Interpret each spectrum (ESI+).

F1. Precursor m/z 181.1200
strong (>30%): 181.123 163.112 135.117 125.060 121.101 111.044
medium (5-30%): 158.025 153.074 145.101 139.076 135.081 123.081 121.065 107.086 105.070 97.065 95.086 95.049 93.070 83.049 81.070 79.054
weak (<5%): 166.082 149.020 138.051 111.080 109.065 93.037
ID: The ion is C11H17O2+. Observed at 486 s.
Assigned peaks: 79.054: C6H7+ (loss of C5H10O2) | 81.070: C6H9+ (loss of C5H8O2) | 83.049: C5H7O+ (loss of C6H10O) | 93.070: C7H9+ (loss of C4H8O2) | 95.049: C6H7O+ (loss of C5H10O) | 95.086: C7H11+ (loss of C4H6O2) | 97.065: C6H9O+ (loss of C5H8O) | 105.070: C8H9+ (loss of C3H8O2) | 107.086: C8H11+ (loss of C3H6O2) | 109.065: C7H9O+ (loss of C4H8O) | 111.044: C6H7O2+ (loss of C5H10) | 111.080: C7H11O+ (loss of C4H6O) | 121.065: C8H9O+ (loss of C3H8O) | 121.101: C9H13+ (loss of C2H4O2) | 123.081: C8H11O+ (loss of C3H6O) | 125.060: C7H9O2+ (loss of C4H8) | 135.081: C9H11O+ (loss of C2H6O) | 135.117: C10H15+ (loss of CH2O2) | 139.076: C8H11O2+ (loss of C3H6) | 145.101: C11H13+ (loss of 2 H2O) | 163.112: C11H15O+ (loss of H2O) | 181.123: C11H17O2+ precursor

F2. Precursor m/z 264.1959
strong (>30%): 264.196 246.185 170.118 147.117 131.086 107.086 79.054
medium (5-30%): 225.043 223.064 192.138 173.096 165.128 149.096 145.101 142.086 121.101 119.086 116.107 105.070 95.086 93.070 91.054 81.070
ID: The ion is C16H26NO2+. Observed at 491 s.
Assigned peaks: 79.054: C6H7+ (loss of C10H19NO2) | 81.070: C6H9+ (loss of C10H17NO2) | 91.054: C7H7+ (loss of C9H19NO2) | 93.070: C7H9+ (loss of C9H17NO2) | 95.086: C7H11+ (loss of C9H15NO2) | 105.070: C8H9+ (loss of C8H17NO2) | 107.086: C8H11+ (loss of C8H15NO2) | 116.107: C6H14NO+ (loss of C10H12O) | 119.086: C9H11+ (loss of C7H15NO2) | 121.101: C9H13+ (loss of C7H13NO2) | 131.086: C10H11+ (loss of C6H15NO2) | 142.086: C7H12NO2+ (loss of C9H14) | 145.101: C11H13+ (loss of C5H13NO2) | 147.117: C11H15+ (loss of C5H11NO2) | 149.096: C10H13O+ (loss of C6H13NO) | 165.128: C11H17O+ (loss of C5H9NO) | 170.118: C9H16NO2+ (loss of C7H10) | 192.138: C12H18NO+ (loss of C4H8O) | 246.185: C16H24NO+ (loss of H2O) | 264.196: C16H26NO2+ precursor

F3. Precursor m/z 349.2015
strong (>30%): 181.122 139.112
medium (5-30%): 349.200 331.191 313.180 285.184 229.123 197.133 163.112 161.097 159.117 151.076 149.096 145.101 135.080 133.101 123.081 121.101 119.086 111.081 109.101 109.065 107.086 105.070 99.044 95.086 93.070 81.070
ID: The ion is C20H29O5+. Observed at 491 s.
Assigned peaks: 81.070: C6H9+ | 93.070: C7H9+ | 95.086: C7H11+ | 99.044: C5H7O2+ | 105.070: C8H9+ | 107.086: C8H11+ | 109.065: C7H9O+ | 109.101: C8H13+ | 111.081: C7H11O+ | 119.086: C9H11+ | 121.101: C9H13+ | 123.081: C8H11O+ | 133.101: C10H13+ | 135.080: C9H11O+ | 139.112: C9H15O+ | 145.101: C11H13+ | 149.096: C10H13O+ | 151.076: C9H11O2+ (loss of C11H18O3) | 159.117: C12H15+ (loss of C8H14O5) | 161.097: C11H13O+ (loss of C9H16O4) | 163.112: C11H15O+ (loss of C9H14O4) | 181.122: C11H17O2+ (loss of C9H12O3) | 197.133: C15H17+ (loss of C5H12O5) | 229.123: C15H17O2+ (loss of C5H12O3) | 285.184: C19H25O2+ (loss of CH2O2 + H2O) | 313.180: C20H25O3+ (loss of 2 H2O) | 331.191: C20H27O4+ (loss of H2O) | 349.200: C20H29O5+ precursor

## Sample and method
Source given for the study: environmental samples
MS platform: Q Exactive
Preparation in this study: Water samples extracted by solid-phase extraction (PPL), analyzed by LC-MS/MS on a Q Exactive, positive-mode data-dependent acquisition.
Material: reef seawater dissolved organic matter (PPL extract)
Extract: solid-phase extraction (PPL)
Setting: coral reef, Moorea
Title: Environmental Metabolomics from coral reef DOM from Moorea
